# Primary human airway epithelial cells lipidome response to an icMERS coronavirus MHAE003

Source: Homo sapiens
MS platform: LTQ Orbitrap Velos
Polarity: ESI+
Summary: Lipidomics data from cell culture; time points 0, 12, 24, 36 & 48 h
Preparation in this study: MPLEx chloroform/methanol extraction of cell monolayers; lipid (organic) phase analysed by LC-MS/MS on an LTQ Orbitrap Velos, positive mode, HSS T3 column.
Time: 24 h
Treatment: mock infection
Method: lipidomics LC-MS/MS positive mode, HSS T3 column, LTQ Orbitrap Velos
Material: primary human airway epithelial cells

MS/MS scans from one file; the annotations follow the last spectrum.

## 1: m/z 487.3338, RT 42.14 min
> 319.146 118 C18H24O3P+
> 375.208 1000 C22H32O3P+
> 431.271 366 C26H40O3P+ (C4H8 lost)
> 487.334 36 C30H48O3P+ precursor
## 2: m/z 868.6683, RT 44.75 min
> 227.201 963 C14H27O2+
> 255.232 1000 C16H31O2+
## 3: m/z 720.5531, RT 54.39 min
> 184.171 1000 C11H22NO+
> 576.725 54
> 577.706 113
> 578.749 202
> 579.735 180
## 4: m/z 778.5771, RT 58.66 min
> 95.086 116 C7H11+
> 119.086 87 C9H11+
> 121.101 112 C9H13+
> 133.101 86 C10H13+
> 184.073 311 C5H15NO4P+
> 227.201 85 C14H27O2+
> 292.300 135 C20H38N+
> 389.305 1000 C25H41O3+
> 390.277 279
> 391.321 246 C25H43O3+
## 5: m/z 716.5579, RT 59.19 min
> 95.086 38
> 184.073 79 C5H15NO4P+
> 265.253 33
> 280.300 66 C19H38N+
> 327.289 191 C20H39O3+
> 339.290 1000 C21H39O3+
> 378.277 160
## 6: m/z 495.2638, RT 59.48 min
> 327.079 454 C18H16O4P+
> 328.082 47
> 383.141 1000 C22H24O4P+
> 384.145 132
> 439.204 953 C26H32O4P+ (C4H8 lost)
> 440.208 158
> 495.266 349 C30H40O4P+ precursor
## 7: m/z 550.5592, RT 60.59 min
> 95.086 17 C7H11+
> 109.101 13 C8H13+
> 123.117 8
> 266.285 49 C18H36N+
> 284.295 211 C18H38NO+
> 285.298 18
> 495.266 14
> 532.546 34 C36H70NO+ (H2O lost)
> 533.547 7
> 550.555 1000 C36H72NO2+ precursor
## 8: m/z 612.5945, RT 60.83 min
> 264.269 412 C18H34N+
> 265.253 138 C18H33O+
> 282.279 593 C18H36NO+
> 300.290 617 C18H38NO2+
> 312.326 184 C20H42NO+
> 318.300 278 C18H40NO3+
> 324.362 113 C22H46N+
> 566.587 103 C37H76NO2+ (CH2O2 lost)
> 576.570 204 C38H74NO2+ (2 H2O lost)
> 594.579 1000 C38H76NO3+ (H2O lost)
## 9: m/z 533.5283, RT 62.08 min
> 95.086 689 C7H11+
> 97.101 413 C7H13+
> 109.101 1000 C8H13+
> 113.060 883 C6H9O2+
> 123.117 871 C9H15+
> 137.096 359 C9H13O+
> 137.132 752 C10H17+
> 151.148 603 C11H19+
> 155.107 456 C9H15O2+
> 533.525 444 C36H69O2+ precursor
## 10: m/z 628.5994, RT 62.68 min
> 250.253 32
> 252.269 124 C17H34N+
> 262.253 239 C18H32N+
> 264.269 1000 C18H34N+
> 280.264 49 C18H34NO+
> 282.279 203 C18H36NO+
## 11: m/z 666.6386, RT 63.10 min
> 264.269 258 C18H34N+
> 265.271 183
> 282.279 411 C18H36NO+
> 283.282 242
> 300.290 425 C18H38NO2+
> 301.293 266
> 318.300 163 C18H40NO3+
> 319.303 117
> 631.622 195
> 649.632 1000
## 12: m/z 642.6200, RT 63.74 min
> 250.253 52 C17H32N+
> 252.268 123 C17H34N+
> 262.253 144 C18H32N+
> 264.269 1000 C18H34N+
> 280.263 35
> 282.279 203 C18H36NO+
> 413.418 50
> 483.496 32
## 13: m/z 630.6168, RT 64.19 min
> 95.086 40
> 252.269 142 C17H34N+
> 253.272 87
> 264.269 1000 C18H34N+
> 265.272 707
> 282.279 245 C18H36NO+
> 283.283 160
> 613.612 48
> 630.618 33 C42H80NO2+ precursor
## 14: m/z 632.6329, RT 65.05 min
> 95.086 128 C7H11+
> 97.101 73 C7H13+
> 109.101 88 C8H13+
> 266.285 238 C18H36N+
> 267.288 54
> 284.295 321 C18H38NO+
> 285.298 75
> 614.624 168 C42H80NO+ (H2O lost)
> 615.627 104
> 632.634 1000 C42H82NO2+ precursor
## 15: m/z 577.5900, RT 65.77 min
> 93.070 261 C7H9+
> 95.086 1000 C7H11+
> 97.101 512 C7H13+
> 107.086 234 C8H11+
> 109.101 504 C8H13+
> 111.117 208 C8H15+
> 121.101 501 C9H13+
> 123.117 251 C9H15+
> 135.117 433 C10H15+
> 149.132 210 C11H17+
## 16: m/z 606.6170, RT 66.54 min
> 95.086 155 C7H11+
> 97.101 100 C7H13+
> 109.101 169 C8H13+
> 123.117 70 C9H15+
> 284.294 1000 C18H38NO+
> 324.362 71 C22H46N+
> 340.357 497 C22H46NO+
> 575.623 124
> 576.626 107
> 588.604 73 C40H78NO+ (H2O lost)
## 17: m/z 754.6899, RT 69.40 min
> 95.086 367 C7H11+
> 109.101 248 C8H13+
> 123.117 174 C9H15+
> 391.321 167 C25H43O3+
> 481.425 803 C30H57O4+
> 495.441 695 C31H59O4+
> 509.456 1000 C32H61O4+
> 523.472 280 C33H63O4+
> 537.488 339 C34H65O4+
> 551.504 139 C35H67O4+
## 18: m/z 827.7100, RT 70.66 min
> 95.086 20 C7H11+
> 523.471 88
> 545.453 80
> 549.487 120
> 551.503 23
> 571.469 117 C35H64NaO4+
> 573.484 22
> 577.518 85
> 599.501 86 C37H68NaO4+
> 827.710 1000 C51H96NaO6+ precursor
## 19: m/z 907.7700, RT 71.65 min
> 95.085 23 C7H11+
> 265.252 24
> 577.519 28
> 599.501 35
> 603.534 180
> 623.499 23 C39H68NaO4+
> 625.516 215
> 629.550 23
> 651.531 35 C41H72NaO4+
> 907.772 1000 C57H104NaO6+ precursor
## 20: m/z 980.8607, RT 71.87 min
> 93.070 447 C7H9+
> 95.086 1000 C7H11+
> 97.101 276 C7H13+
> 105.070 234 C8H9+
> 107.086 375 C8H11+
> 109.101 584 C8H13+
> 121.101 609 C9H13+
> 123.117 260 C9H15+
> 135.117 487 C10H15+
> 149.133 246 C11H17+
## 21: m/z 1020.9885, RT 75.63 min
> 95.086 180 C7H11+
> 97.102 63 C7H13+
> 109.101 115 C8H13+
> 111.117 63 C8H15+
> 123.117 82 C9H15+
> 663.629 1000 C43H83O4+
> 719.689 316 C47H91O4+
> 868.041 50
> 874.876 61
> 960.023 53
## 22: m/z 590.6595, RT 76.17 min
> 97.101 25 C7H13+
> 111.117 12 C8H15+
> 284.331 260 C19H42N+
> 296.331 15 C20H42N+
> 312.363 10
> 340.394 194 C23H50N+
> 352.394 14 C24H50N+
> 590.660 1000 C41H84N+ precursor
## 23: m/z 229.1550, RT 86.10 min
> 96.081 93 C6H10N+
> 100.112 132 C6H14N+
> 111.092 169 C6H11N2+
> 112.076 109 C6H10NO+
> 113.107 311 C6H13N2+
> 151.123 188 C9H15N2+ (C2H6O3 lost)
> 169.133 1000 C9H17N2O+ (C2H4O2 lost)
> 187.144 347 C9H19N2O2+ (C2H2O lost)
> 211.144 257 C11H19N2O2+ (H2O lost)
> 229.155 381 C11H21N2O3+ precursor

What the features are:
1 (487.3338): C30H48O3P+; most likely C30H47O3P as [M+H]+. No structure assigned. Class: Benzene and substituted derivatives.
Possible structures for C30H47O3P [M+H]+ (probability): CCP(=O)(Oc1ccc(C(C)(C)C)cc1C(C)(C)C)Oc1ccc(C(C)(C)C)cc1C(C)(C)C (in silico) 0.08; bis(2,4-ditert-butyl-6-methylphenyl) hydrogen phosphite, Cc1cc(C(C)(C)C)cc(C(C)(C)C)c1OP(O)Oc1c(C)cc(C(C)(C)C)cc1C(C)(C)C 0.06; bis(2,4-ditert-butylphenyl) ethyl phosphite, CCOP(Oc1ccc(C(C)(C)C)cc1C(C)(C)C)Oc1ccc(C(C)(C)C)cc1C(C)(C)C 0.04; bis(2,6-ditert-butyl-4-methylphenyl) hydrogen phosphite, Cc1cc(C(C)(C)C)c(OP(O)Oc2c(C(C)(C)C)cc(C)cc2C(C)(C)C)c(C(C)(C)C)c1 0.04; not listed 0.78
2 (868.6683): C46H94NO13+; most likely C46H90O13 as [M+NH4]+. No structure assigned. Class: Glycerolipids.
Possible structures for C46H90O13 [M+NH4]+ (probability): CCCCCCCCCCCCCC(=O)OCCOCCOCCOCCOCCOCCOCCOCCOCCOCCOC(=O)CCCCCCCCCCC (in silico) 0.22; not listed 0.78
3 (720.5531): Ion formula C39H79NO8P+; adduct and structure open. Class: Glycerophospholipids.
4 (778.5771): Ion formula C45H81NO7P+; adduct and structure open. Class: Glycerophospholipids.
5 (716.5579): Ion formula C40H79NO7P+; adduct and structure open. Class: Glycerophospholipids.
6 (495.2638): Ion formula C30H40O4P+; adduct and structure open. Class: Organic phosphoric acids and derivatives.
7 (550.5592): Ion formula C36H72NO2+; adduct and structure open. Class: Sphingolipids.
8 (612.5945): C38H78NO4+; most likely C38H77NO4 as [M+H]+. No structure assigned. Class: Sphingolipids.
9 (533.5283): C36H69O2+; most likely C36H68O2 as [M+H]+. No structure assigned.
10 (628.5994): Ion formula C42H78NO2+; adduct and structure open. Class: Sphingolipids.
11 (666.6386): Lipid Cer 42:1;O3 (C42H83NO4, [M+H]+); chains and positions are not fixed.
12 (642.6200): Lipid: Cer 18:1;O2/25:2 (C43H81NO3, [M+H-H2O]+).
13 (630.6168): Ion formula C42H80NO2+; adduct and structure open. Class: Sphingolipids.
14 (632.6329): Ion formula C42H82NO2+; adduct and structure open.
15 (577.5900): Ion formula C39H77O2+; adduct and structure open.
16 (606.6170): C40H80NO2+; most likely C40H79NO2 as [M+H]+. No structure assigned.
Possible structures for C40H79NO2 [M+H]+ (probability): N-octadecanoyldocosanamide, CCCCCCCCCCCCCCCCCCCCCC(=O)NC(=O)CCCCCCCCCCCCCCCCC 0.14; N-[(E,2S,3R)-3-hydroxyoctadec-4-en-2-yl]docosanamide, CCCCCCCCCCCCCC=CC(O)C(C)NC(=O)CCCCCCCCCCCCCCCCCCCCC 0.06; CCCCCCCCCCCCCC=CCC(CO)NC(=O)CCCCCCCCCCCCCCCCCCCCC (in silico) 0.03; not listed 0.77
17 (754.6899): Level 3: TG 43:0 | C46H88O6 | [M+NH4]+.
18 (827.7100): C51H96NaO6+; most likely C51H96O6 as [M+Na]+. No structure assigned. Class: Glycerolipids.
19 (907.7700): Tentative composition C57H104NaO6+.
20 (980.8607): C63H114NO6+; most likely C63H110O6 as [M+NH4]+. No structure assigned. Class: Glycerolipids.
21 (1020.9885): triacylglycerol; TG 62:0; C65H126O6; [M+NH4]+. Sum composition; the individual chains are not resolved.
22 (590.6595): Ion formula C41H84N+; adduct and structure open. Class: Organonitrogen compounds.
Possible structures for C41H84N [M]+ (probability): [(Z)-docos-13-enyl]-heptadecyl-dimethylazanium, CCCCCCCCC=CCCCCCCCCCCCC[N+](C)(C)CCCCCCCCCCCCCCCCC 0.20; not listed 0.80
23 (229.1550): C11H21N2O3+; most likely C11H20N2O3 as [M+H]+. No structure assigned.
